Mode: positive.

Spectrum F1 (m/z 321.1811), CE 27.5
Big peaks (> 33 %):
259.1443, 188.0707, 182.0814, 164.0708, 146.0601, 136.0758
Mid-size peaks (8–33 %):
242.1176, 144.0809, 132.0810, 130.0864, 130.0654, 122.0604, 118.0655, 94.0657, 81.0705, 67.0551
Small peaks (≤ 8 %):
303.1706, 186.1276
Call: Ion formula probably C17H25N2O4+. (p = 0.82).

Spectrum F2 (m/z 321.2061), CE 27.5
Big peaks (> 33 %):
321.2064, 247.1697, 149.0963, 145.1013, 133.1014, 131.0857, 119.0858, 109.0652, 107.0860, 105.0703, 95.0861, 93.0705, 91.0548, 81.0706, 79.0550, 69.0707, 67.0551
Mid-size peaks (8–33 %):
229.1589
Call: Main product ions: 145.1013 C11H13+, 107.0860 C8H11+, 93.0705 C7H9+, 91.0548 C7H7+, 81.0706 C6H9+, 79.0550 C6H7+. Ion formula C19H29O4+; adduct and structure open. (p = 1.00).

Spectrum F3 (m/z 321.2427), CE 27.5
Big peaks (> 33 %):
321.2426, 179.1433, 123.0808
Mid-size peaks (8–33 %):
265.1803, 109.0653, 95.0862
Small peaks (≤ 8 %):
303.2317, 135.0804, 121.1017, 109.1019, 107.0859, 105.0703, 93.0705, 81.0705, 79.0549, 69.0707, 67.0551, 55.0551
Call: Fragments: 265.1803 C16H25O3+, 179.1433 C12H19O+, 123.0808 C8H11O+, 109.0653 C7H9O+. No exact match. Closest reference: FA 18:3;O ([M+H-H2O]+ 277.2162), shifted by +44.0262 (+C2H4O). (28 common, 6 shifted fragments) Ion formula C20H33O3+. The scaffold is a hypothesis.

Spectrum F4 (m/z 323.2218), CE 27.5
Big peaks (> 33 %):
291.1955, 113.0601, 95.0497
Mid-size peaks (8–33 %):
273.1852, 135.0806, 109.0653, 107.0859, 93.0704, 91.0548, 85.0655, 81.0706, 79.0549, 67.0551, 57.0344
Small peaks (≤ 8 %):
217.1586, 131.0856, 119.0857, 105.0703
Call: Fragments: 291.1955 C18H27O3+, 113.0601 C6H9O2+, 95.0497 C6H7O+. Ion formula C19H31O4+; adduct and structure open. (p = 0.99).

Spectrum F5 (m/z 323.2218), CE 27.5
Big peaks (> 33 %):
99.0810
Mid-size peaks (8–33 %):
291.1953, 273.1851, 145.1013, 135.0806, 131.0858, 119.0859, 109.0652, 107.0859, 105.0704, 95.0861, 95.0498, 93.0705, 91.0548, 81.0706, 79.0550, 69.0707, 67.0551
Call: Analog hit: Deoxyartemisinin | CC1CCC2C(C)C(=O)OC3OC4(C)CCC1C32O4 | [M+H]+ | delta +56.0626 | +C4H8. (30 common, 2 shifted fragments) Formula C19H30O4, [M+H]+. The link is tentative.

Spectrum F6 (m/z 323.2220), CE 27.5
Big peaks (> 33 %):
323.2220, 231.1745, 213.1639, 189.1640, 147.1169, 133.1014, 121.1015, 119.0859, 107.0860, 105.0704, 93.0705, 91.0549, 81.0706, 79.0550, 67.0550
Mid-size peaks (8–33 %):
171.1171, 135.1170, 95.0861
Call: Fragment formulas: 231.1745 C16H23O+, 213.1639 C16H21+, 147.1169 C11H15+, 133.1014 C10H13+, 105.0704 C8H9+, 93.0705 C7H9+. Ion formula C19H31O4+; adduct and structure open. (p = 1.00).

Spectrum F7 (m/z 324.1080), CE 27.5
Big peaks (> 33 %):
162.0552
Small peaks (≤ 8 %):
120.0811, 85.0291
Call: Ion formula C15H18NO7+; adduct and structure open. (p = 0.99).

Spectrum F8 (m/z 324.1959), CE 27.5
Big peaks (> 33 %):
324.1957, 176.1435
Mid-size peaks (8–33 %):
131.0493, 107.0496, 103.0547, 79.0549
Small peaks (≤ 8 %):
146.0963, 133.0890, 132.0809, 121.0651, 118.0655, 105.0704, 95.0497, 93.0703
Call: Fragments: 176.1435 C12H18N+, 103.0547 C8H7+. Ion formula C21H26NO2+; adduct and structure open. (p = 0.99).

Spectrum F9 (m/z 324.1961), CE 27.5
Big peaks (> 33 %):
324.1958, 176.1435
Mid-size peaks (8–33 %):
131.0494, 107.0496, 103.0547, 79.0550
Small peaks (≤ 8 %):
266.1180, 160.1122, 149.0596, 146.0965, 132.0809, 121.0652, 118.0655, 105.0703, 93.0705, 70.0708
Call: Main product ions: 176.1435 C12H18N+, 131.0494 C9H7O+, 118.0655 C8H8N+, 107.0496 C7H7O+, 103.0547 C8H7+, 79.0550 C6H7+. Ion formula C21H26NO2+; adduct and structure open. (p = 0.99).

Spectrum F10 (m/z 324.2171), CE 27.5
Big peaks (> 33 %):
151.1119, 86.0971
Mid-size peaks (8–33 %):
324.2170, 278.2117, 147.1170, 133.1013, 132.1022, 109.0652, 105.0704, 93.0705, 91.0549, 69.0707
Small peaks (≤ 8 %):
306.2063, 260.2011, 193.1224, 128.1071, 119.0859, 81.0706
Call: C18H29NO4, seen as [M+H]+. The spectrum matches JA-L-Ile, CCC=CCC1C(=O)CCC1CC(=O)NC(C(=O)O)C(C)CC (MSI level 2). A positional isomer or stereoisomer could give the same spectrum.

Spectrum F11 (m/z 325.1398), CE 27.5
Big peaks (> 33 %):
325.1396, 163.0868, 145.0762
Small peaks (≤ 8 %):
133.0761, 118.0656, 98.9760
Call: Fragment formulas: 163.0868 C9H11N2O+, 145.0762 C9H9N2+. Likely formula C15H20N2O6 ([M+H]+, ion C15H21N2O6+). (p = 0.99).
Chance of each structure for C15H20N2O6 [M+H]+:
Cc1ccc2nc(COC3OC(CO)C(O)C(O)C3O)[nH]c2c1 (in silico) (0.14)
something else (0.86)

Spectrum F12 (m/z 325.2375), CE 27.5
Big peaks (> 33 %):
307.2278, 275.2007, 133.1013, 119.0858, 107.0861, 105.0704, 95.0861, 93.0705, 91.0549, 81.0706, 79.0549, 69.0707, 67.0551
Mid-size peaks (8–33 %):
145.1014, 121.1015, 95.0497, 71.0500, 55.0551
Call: Main product ions: 275.2007 C18H27O2+, 119.0858 C9H11+, 105.0704 C8H9+, 81.0706 C6H9+. Ion formula C19H33O4+; adduct and structure open. (p = 1.00).

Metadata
Source given for the study: Solanum nigrum
Instrument: Q Exactive
Study: Reference metabolome of Solanum nigrum, several tissues, redundant spectra removed
